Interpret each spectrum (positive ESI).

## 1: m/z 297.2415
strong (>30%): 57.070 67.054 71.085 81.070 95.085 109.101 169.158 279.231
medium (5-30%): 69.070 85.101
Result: Ion formula C18H33O3+; adduct and structure open. RT = 6.4 min.
Peak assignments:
  57.070 C4H9+
  67.054 C5H7+
  69.070 C5H9+
  71.085 C5H11+
  81.070 C6H9+
  85.101 C6H13+
  95.085 C7H11+
  109.101 C8H13+
  169.158 C11H21O+
  279.231 C18H31O2+ (loss of H2O)

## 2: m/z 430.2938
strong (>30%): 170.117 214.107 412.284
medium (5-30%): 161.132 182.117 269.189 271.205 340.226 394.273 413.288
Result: [M+H]+ of C26H39NO4; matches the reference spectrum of CCC(C)c1c(O)c(C(=O)C2C3C(C)CC(C)CC3C=CC2C2(C)OC2C)c(O)n1C. RT = 5.9 min.
Peak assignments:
  161.132 C12H17+
  170.117 C9H16NO2+ (*c1c(O)c(C(C)CC)n(C)c1O)
  182.117 C10H16NO2+
  214.107 C10H16NO4+
  340.226 C22H30NO2+ (loss of C4H10O2)
  394.273 C26H36NO2+ (loss of 2 H2O)
  412.284 C26H38NO3+ (loss of H2O)

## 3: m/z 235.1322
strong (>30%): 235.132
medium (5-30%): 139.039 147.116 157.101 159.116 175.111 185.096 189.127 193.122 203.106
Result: Ion formula C14H19O3+; adduct and structure open. Class: Pyrans. RT = 6.0 min.
Peak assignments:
  139.039 C7H7O3+ (loss of C7H12)
  147.116 C11H15+ (loss of C3H4O3)
  157.101 C12H13+ (loss of C2H6O3)
  159.116 C12H15+ (loss of C2H4O3)
  175.111 C12H15O+ (loss of C2H4O2)
  185.096 C13H13O+ (loss of CH6O2)
  189.127 C13H17O+ (loss of CH2O2)
  193.122 C12H17O2+ (loss of C2H2O)
  203.106 C13H15O2+ (loss of CH4O)
  235.132 C14H19O3+ precursor

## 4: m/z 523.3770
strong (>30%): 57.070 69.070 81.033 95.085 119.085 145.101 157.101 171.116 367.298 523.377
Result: Ion formula C34H51O4+; adduct and structure open. Class: Prenol lipids. RT = 6.4 min.
Peak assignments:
  57.070 C4H9+
  69.070 C5H9+
  81.033 C5H5O+
  95.085 C7H11+
  119.085 C9H11+
  145.101 C11H13+
  157.101 C12H13+
  171.116 C13H15+
  367.298 C26H39O+
  523.377 C34H51O4+ precursor

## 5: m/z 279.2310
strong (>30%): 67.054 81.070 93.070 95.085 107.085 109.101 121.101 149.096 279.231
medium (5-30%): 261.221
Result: Ion formula C18H31O2+; adduct and structure open. Class: Fatty Acyls. RT = 5.8 min.
Peak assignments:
  67.054 C5H7+
  81.070 C6H9+
  93.070 C7H9+
  95.085 C7H11+
  107.085 C8H11+
  109.101 C8H13+
  121.101 C9H13+
  149.096 C10H13O+
  261.221 C18H29O+ (loss of H2O)
  279.231 C18H31O2+ precursor

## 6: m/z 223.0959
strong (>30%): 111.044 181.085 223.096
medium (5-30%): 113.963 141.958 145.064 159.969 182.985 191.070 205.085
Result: Ion formula C12H15O4+; adduct and structure open. RT = 6.2 min.
Peak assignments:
  111.044 C6H7O2+
  145.064 C10H9O+ (loss of C2H6O3)
  181.085 C10H13O3+ (loss of C2H2O)
  191.070 C11H11O3+ (loss of CH4O)
  205.085 C12H13O3+ (loss of H2O)
  223.096 C12H15O4+ precursor

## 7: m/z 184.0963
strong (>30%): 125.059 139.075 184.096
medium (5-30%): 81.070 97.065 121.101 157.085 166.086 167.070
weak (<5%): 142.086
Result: C9H14NO3+; most likely C9H13NO3 as [M+H]+. No structure assigned. RT = 6.1 min.
Peak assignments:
  81.070 C6H9+
  97.065 C6H9O+ (loss of C3H5NO2)
  125.059 C7H9O2+ (loss of C2H5NO)
  139.075 C8H11O2+ (loss of CH3NO)
  142.086 C7H12NO2+ (loss of C2H2O)
  157.085 C8H13O3+ (loss of HCN)
  166.086 C9H12NO2+ (loss of H2O)
  167.070 C9H11O3+ (loss of NH3)
  184.096 C9H14NO3+ precursor
Structure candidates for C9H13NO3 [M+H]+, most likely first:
  3-Aipta, CC(=O)C1=C(O)C(C(C)C)NC1=O, p=0.10
  other, p=0.90

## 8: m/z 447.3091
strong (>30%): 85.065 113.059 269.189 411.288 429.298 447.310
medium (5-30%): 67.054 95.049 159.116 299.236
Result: Ion formula C27H43O5+; adduct and structure open. Class: Steroids and steroid derivatives. RT = 6.0 min.
Peak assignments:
  67.054 C5H7+
  85.065 C5H9O+
  95.049 C6H7O+
  113.059 C6H9O2+
  159.116 C12H15+
  269.189 C19H25O+
  299.236 C21H31O+
  411.288 C27H39O3+ (loss of 2 H2O)
  429.298 C27H41O4+ (loss of H2O)
  447.310 C27H43O5+ precursor

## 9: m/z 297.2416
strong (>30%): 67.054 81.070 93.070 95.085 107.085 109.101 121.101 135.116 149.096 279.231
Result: Ion formula C18H33O3+; adduct and structure open. RT = 5.7 min.
Peak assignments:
  67.054 C5H7+
  81.070 C6H9+
  93.070 C7H9+
  95.085 C7H11+
  107.085 C8H11+
  109.101 C8H13+
  121.101 C9H13+
  135.116 C10H15+
  149.096 C10H13O+
  279.231 C18H31O2+ (loss of H2O)

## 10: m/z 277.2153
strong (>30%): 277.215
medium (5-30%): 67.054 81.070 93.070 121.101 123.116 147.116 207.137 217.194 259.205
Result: Ion formula C18H29O2+; adduct and structure open. Class: Fatty Acyls. RT = 6.2 min.
Peak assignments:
  67.054 C5H7+
  81.070 C6H9+
  93.070 C7H9+
  121.101 C9H13+
  123.116 C9H15+
  147.116 C11H15+
  207.137 C13H19O2+ (loss of C5H10)
  217.194 C16H25+ (loss of C2H4O2)
  259.205 C18H27O+ (loss of H2O)
  277.215 C18H29O2+ precursor

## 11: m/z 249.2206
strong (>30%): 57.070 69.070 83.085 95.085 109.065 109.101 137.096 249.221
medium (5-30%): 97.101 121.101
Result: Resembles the [M+H-H2O]+ spectrum of FA 16:1 (m/z 237.2213); the precursor differs by +C. That gives C17H29O+. Treat the relationship as a lead only. RT = 6.0 min.
Peak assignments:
  57.070 C4H9+
  69.070 C5H9+
  83.085 C6H11+
  95.085 C7H11+
  97.101 C7H13+
  109.065 C7H9O+
  109.101 C8H13+
  121.101 C9H13+
  137.096 C9H13O+
  249.221 C17H29O+ precursor

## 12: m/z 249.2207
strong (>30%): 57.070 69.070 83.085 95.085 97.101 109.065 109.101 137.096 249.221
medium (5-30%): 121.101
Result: Ion formula C17H29O+; adduct and structure open. RT = 6.3 min.
Peak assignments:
  57.070 C4H9+
  69.070 C5H9+
  83.085 C6H11+
  95.085 C7H11+
  97.101 C7H13+
  109.065 C7H9O+
  109.101 C8H13+
  121.101 C9H13+
  137.096 C9H13O+
  249.221 C17H29O+ precursor

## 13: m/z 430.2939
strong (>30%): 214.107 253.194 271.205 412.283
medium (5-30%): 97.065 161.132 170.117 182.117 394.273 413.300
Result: C26H39NO4, [M+H]+: CCC(C)c1c(O)c(C(=O)C2C3C(C)CC(C)CC3C=CC2C2(C)OC2C)c(O)n1C or an isomer (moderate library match). RT = 6.3 min.
Peak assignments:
  97.065 C6H9O+
  161.132 C12H17+
  170.117 C9H16NO2+
  182.117 C10H16NO2+
  214.107 C10H16NO4+
  394.273 C26H36NO2+ (loss of 2 H2O)
  412.283 C26H38NO3+ (loss of H2O)

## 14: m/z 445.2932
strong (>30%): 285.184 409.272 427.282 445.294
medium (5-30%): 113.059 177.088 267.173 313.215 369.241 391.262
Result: Ion formula C27H41O5+; adduct and structure open. Class: Steroids and steroid derivatives. RT = 5.9 min.
Peak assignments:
  113.059 C6H9O2+
  267.173 C19H23O+
  285.184 C19H25O2+
  313.215 C21H29O2+
  369.241 C24H33O3+ (loss of C3H8O2)
  391.262 C27H35O2+ (loss of 3 H2O)
  409.272 C27H37O3+ (loss of 2 H2O)
  427.282 C27H39O4+ (loss of H2O)
  445.294 C27H41O5+ precursor

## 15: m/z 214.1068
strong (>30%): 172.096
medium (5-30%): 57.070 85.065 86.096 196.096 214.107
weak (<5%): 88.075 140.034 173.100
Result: Ion formula C10H16NO4+; adduct and structure open. RT = 6.3 min.
Peak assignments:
  57.070 C4H9+
  85.065 C5H9O+
  86.096 C5H12N+
  172.096 C8H14NO3+ (loss of C2H2O)
  196.096 C10H14NO3+ (loss of H2O)
  214.107 C10H16NO4+ precursor

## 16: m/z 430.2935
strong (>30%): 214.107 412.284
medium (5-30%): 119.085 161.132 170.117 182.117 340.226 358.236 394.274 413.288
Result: C26H39NO4, [M+H]+, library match (level 2). SMILES CCC(C)c1c(O)c(C(=O)C2C3C(C)CC(C)CC3C=CC2C2(C)OC2C)c(O)n1C. RT = 6.1 min.
Peak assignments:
  119.085 C9H11+
  161.132 C12H17+
  170.117 C9H16NO2+ (*c1c(O)c(C(C)CC)n(C)c1O)
  182.117 C10H16NO2+
  214.107 C10H16NO4+
  340.226 C22H30NO2+ (loss of C4H10O2)
  358.236 C22H32NO3+ (*C1C=CC2CC(C)CC(C)C2C1C(=O)c1c(O)c(C(C)CC)n(C)c1O)
  394.274 C26H36NO2+ (loss of 2 H2O)
  412.284 C26H38NO3+ (loss of H2O)

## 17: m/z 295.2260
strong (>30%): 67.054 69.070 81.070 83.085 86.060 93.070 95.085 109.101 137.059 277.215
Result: Ion formula C18H31O3+; adduct and structure open. RT = 6.2 min.
Peak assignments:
  67.054 C5H7+
  69.070 C5H9+
  81.070 C6H9+
  83.085 C6H11+
  93.070 C7H9+
  95.085 C7H11+
  109.101 C8H13+
  137.059 C8H9O2+
  277.215 C18H29O2+ (loss of H2O)

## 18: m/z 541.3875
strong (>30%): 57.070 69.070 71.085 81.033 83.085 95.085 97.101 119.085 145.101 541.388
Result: Ion formula C34H53O5+; adduct and structure open. RT = 6.0 min.
Peak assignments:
  57.070 C4H9+
  69.070 C5H9+
  71.085 C5H11+
  81.033 C5H5O+
  83.085 C6H11+
  95.085 C7H11+
  97.101 C7H13+
  119.085 C9H11+
  145.101 C11H13+
  541.388 C34H53O5+ precursor

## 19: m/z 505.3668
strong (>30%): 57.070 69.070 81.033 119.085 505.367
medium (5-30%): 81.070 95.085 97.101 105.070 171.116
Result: Tentative composition C34H49O3+. RT = 6.4 min.
Peak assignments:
  57.070 C4H9+
  69.070 C5H9+
  81.033 C5H5O+
  81.070 C6H9+
  95.085 C7H11+
  97.101 C7H13+
  105.070 C8H9+
  119.085 C9H11+
  171.116 C13H15+
  505.367 C34H49O3+ precursor

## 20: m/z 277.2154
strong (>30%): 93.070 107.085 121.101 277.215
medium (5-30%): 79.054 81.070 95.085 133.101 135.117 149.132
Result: Ion formula C18H29O2+; adduct and structure open. RT = 6.0 min.
Peak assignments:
  79.054 C6H7+
  81.070 C6H9+
  93.070 C7H9+
  95.085 C7H11+
  107.085 C8H11+
  121.101 C9H13+
  133.101 C10H13+
  135.117 C10H15+
  149.132 C11H17+
  277.215 C18H29O2+ precursor

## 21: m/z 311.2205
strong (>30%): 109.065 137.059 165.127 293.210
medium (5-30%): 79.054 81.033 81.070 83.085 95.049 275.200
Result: Ion formula C18H31O4+; adduct and structure open. RT = 5.9 min.
Peak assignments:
  79.054 C6H7+
  81.033 C5H5O+
  81.070 C6H9+
  83.085 C6H11+
  95.049 C6H7O+
  109.065 C7H9O+
  137.059 C8H9O2+
  165.127 C11H17O+
  275.200 C18H27O2+ (loss of 2 H2O)
  293.210 C18H29O3+ (loss of H2O)

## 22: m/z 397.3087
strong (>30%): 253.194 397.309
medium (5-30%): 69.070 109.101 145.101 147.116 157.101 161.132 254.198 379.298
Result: Ion formula C27H41O2+; adduct and structure open. RT = 5.9 min.
Peak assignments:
  69.070 C5H9+
  109.101 C8H13+
  145.101 C11H13+
  147.116 C11H15+
  157.101 C12H13+
  161.132 C12H17+
  253.194 C19H25+
  379.298 C27H39O+ (loss of H2O)
  397.309 C27H41O2+ precursor

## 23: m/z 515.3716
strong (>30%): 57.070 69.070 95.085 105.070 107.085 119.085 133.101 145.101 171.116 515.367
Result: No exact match. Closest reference: Alisol F 24-acetate, CC(=O)OC(C1CC(C)C2=C3CC(O)C4C5(C)CCC(=O)C(C)(C)C5CCC4(C)C3(C)CC2O1)C(C)(C)O ([M+H-H2O]+ 513.3575), shifted by +2.0157 (+H2). That gives C32H51O5+. Treat the relationship as a lead only. RT = 6.2 min.
Peak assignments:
  57.070 C4H9+
  69.070 C5H9+
  95.085 C7H11+
  105.070 C8H9+
  107.085 C8H11+
  119.085 C9H11+
  133.101 C10H13+
  145.101 C11H13+
  171.116 C13H15+
  515.367 C32H51O5+ precursor

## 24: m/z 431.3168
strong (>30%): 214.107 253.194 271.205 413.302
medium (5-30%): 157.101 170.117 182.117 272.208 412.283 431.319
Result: C27H43O4+; most likely C27H42O4 as [M+H]+. No structure assigned. Class: Steroids and steroid derivatives. RT = 6.3 min.
Peak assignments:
  157.101 C12H13+
  253.194 C19H25+
  271.205 C19H27O+
  431.319 C27H43O4+ precursor

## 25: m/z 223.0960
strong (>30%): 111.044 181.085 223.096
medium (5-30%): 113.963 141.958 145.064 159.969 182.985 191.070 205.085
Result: C12H15O4+; most likely C12H14O4 as [M+H]+. No structure assigned. RT = 5.9 min.
Peak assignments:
  111.044 C6H7O2+
  145.064 C10H9O+ (loss of C2H6O3)
  181.085 C10H13O3+ (loss of C2H2O)
  191.070 C11H11O3+ (loss of CH4O)
  205.085 C12H13O3+ (loss of H2O)
  223.096 C12H15O4+ precursor

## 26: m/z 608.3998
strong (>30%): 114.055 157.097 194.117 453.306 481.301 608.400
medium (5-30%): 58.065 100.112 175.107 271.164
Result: Ion formula C31H54N5O7+; adduct and structure open. Class: Peptidomimetics. RT = 5.8 min.
Peak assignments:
  58.065 C3H8N+
  100.112 C6H14N+
  114.055 C5H8NO2+
  157.097 C7H13N2O2+
  175.107 C7H15N2O3+
  194.117 C11H16NO2+
  271.164 C13H23N2O4+
  453.306 C23H41N4O5+
  481.301 C24H41N4O6+
  608.400 C31H54N5O7+ precursor

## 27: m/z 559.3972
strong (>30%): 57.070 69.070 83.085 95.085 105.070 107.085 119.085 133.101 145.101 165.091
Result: Tentative composition C34H55O6+. RT = 6.0 min.
Peak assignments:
  57.070 C4H9+
  69.070 C5H9+
  83.085 C6H11+
  95.085 C7H11+
  105.070 C8H9+
  107.085 C8H11+
  119.085 C9H11+
  133.101 C10H13+
  145.101 C11H13+
  165.091 C10H13O2+

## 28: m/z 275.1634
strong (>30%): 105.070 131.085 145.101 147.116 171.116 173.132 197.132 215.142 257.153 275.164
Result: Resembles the [M+H-H2O]+ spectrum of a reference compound (COC(=O)C1(C)CCCC2(C)C3CCC4CC3(CCC12)CC4C(=O)O, m/z 331.2268); the precursor differs by -C4H8. That gives C17H23O3+. The link is tentative. RT = 6.4 min.
Peak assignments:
  105.070 C8H9+
  131.085 C10H11+
  145.101 C11H13+
  147.116 C11H15+
  171.116 C13H15+
  173.132 C13H17+
  197.132 C15H17+ (loss of C2H6O3)
  215.142 C15H19O+ (loss of C2H4O2)
  257.153 C17H21O2+ (loss of H2O)
  275.164 C17H23O3+ precursor

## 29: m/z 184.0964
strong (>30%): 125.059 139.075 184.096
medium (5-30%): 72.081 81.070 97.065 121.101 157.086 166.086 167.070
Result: C9H14NO3+; most likely C9H13NO3 as [M+H]+. No structure assigned. RT = 6.3 min.
Peak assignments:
  72.081 C4H10N+
  81.070 C6H9+
  97.065 C6H9O+ (loss of C3H5NO2)
  125.059 C7H9O2+ (loss of C2H5NO)
  139.075 C8H11O2+ (loss of CH3NO)
  157.086 C8H13O3+ (loss of HCN)
  166.086 C9H12NO2+ (loss of H2O)
  167.070 C9H11O3+ (loss of NH3)
  184.096 C9H14NO3+ precursor

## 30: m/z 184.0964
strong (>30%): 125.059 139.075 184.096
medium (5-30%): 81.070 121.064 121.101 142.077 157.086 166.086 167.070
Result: C9H14NO3+; most likely C9H13NO3 as [M+H]+. No structure assigned. RT = 5.9 min.
Peak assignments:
  81.070 C6H9+
  121.064 C8H9O+ (loss of CH5NO2)
  125.059 C7H9O2+ (loss of C2H5NO)
  139.075 C8H11O2+ (loss of CH3NO)
  157.086 C8H13O3+ (loss of HCN)
  166.086 C9H12NO2+ (loss of H2O)
  167.070 C9H11O3+ (loss of NH3)
  184.096 C9H14NO3+ precursor
Structure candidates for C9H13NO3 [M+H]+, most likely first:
  3-Aipta, CC(=O)C1=C(O)C(C(C)C)NC1=O, p=0.20
  other, p=0.80

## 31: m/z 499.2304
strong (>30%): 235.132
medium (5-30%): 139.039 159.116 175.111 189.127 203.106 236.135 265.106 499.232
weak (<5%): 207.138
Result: Ion formula C28H35O8+; adduct and structure open. RT = 5.9 min.
Peak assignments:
  139.039 C7H7O3+
  159.116 C12H15+
  175.111 C12H15O+
  189.127 C13H17O+
  203.106 C13H15O2+
  207.138 C13H19O2+
  235.132 C14H19O3+
  265.106 C14H17O5+
  499.232 C28H35O8+ precursor

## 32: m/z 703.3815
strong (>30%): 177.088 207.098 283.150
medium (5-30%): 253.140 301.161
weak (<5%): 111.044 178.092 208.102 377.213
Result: No annotation. RT = 5.9 min

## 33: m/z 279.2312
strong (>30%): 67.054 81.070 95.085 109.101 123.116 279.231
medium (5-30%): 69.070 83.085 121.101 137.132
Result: Ion formula C18H31O2+; adduct and structure open. Class: Fatty Acyls. RT = 6.3 min.
Peak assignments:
  67.054 C5H7+
  69.070 C5H9+
  81.070 C6H9+
  83.085 C6H11+
  95.085 C7H11+
  109.101 C8H13+
  121.101 C9H13+
  123.116 C9H15+
  137.132 C10H17+
  279.231 C18H31O2+ precursor

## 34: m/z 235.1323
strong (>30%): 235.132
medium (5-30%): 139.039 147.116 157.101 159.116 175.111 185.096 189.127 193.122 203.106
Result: Ion formula C14H19O3+; adduct and structure open. Class: Pyrans. RT = 6.3 min.
Peak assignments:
  139.039 C7H7O3+ (loss of C7H12)
  147.116 C11H15+ (loss of C3H4O3)
  157.101 C12H13+ (loss of C2H6O3)
  159.116 C12H15+ (loss of C2H4O3)
  175.111 C12H15O+ (loss of C2H4O2)
  185.096 C13H13O+ (loss of CH6O2)
  189.127 C13H17O+ (loss of CH2O2)
  193.122 C12H17O2+ (loss of C2H2O)
  203.106 C13H15O2+ (loss of CH4O)
  235.132 C14H19O3+ precursor

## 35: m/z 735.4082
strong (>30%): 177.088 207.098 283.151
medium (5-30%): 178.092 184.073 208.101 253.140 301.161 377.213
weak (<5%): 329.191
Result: No annotation. RT = 5.9 min

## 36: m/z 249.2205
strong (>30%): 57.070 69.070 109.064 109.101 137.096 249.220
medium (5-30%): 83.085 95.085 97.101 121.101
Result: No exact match. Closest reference: FA 16:1 ([M+H-H2O]+ 237.2213), shifted by +12.0000 (+C). That gives C17H29O+. The link is tentative. RT = 6.2 min.
Peak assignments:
  57.070 C4H9+
  69.070 C5H9+
  83.085 C6H11+
  95.085 C7H11+
  97.101 C7H13+
  109.064 C7H9O+
  109.101 C8H13+
  121.101 C9H13+
  137.096 C9H13O+
  249.220 C17H29O+ precursor

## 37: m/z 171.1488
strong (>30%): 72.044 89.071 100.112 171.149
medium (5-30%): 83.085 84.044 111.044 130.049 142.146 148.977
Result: C9H19N2O+; most likely C9H18N2O as [M+H]+. No structure assigned. RT = 6.5 min.
Peak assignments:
  72.044 C3H6NO+ (loss of C6H13N)
  83.085 C6H11+ (loss of C3H8N2O)
  84.044 C4H6NO+ (loss of C5H13N)
  89.071 C3H9N2O+ (loss of C6H10)
  100.112 C6H14N+ (loss of C3H5NO)
  171.149 C9H19N2O+ precursor
Structure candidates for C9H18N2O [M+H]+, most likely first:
  3-Cyclohexyl-1,1-dimethylurea, CN(C)C(=O)NC1CCCCC1, p=0.14
  other, p=0.86

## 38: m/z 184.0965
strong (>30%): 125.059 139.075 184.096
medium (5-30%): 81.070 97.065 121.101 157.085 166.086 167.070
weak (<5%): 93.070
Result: C9H14NO3+; most likely C9H13NO3 as [M+H]+. No structure assigned. RT = 5.7 min.
Peak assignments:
  81.070 C6H9+
  93.070 C7H9+ (loss of C2H5NO3)
  97.065 C6H9O+ (loss of C3H5NO2)
  125.059 C7H9O2+ (loss of C2H5NO)
  139.075 C8H11O2+ (loss of CH3NO)
  157.085 C8H13O3+ (loss of HCN)
  166.086 C9H12NO2+ (loss of H2O)
  167.070 C9H11O3+ (loss of NH3)
  184.096 C9H14NO3+ precursor
Structure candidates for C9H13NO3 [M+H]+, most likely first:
  3-Aipta, CC(=O)C1=C(O)C(C(C)C)NC1=O, p=0.20
  other, p=0.80

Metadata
Organism: Alternaria
Instrument: Q Exactive
Extract: ethyl acetate
Time: 3 weeks
Method: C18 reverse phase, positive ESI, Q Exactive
Material: fungal culture extract
Study: Chemical and Genetic Fungal Diversity
Accession: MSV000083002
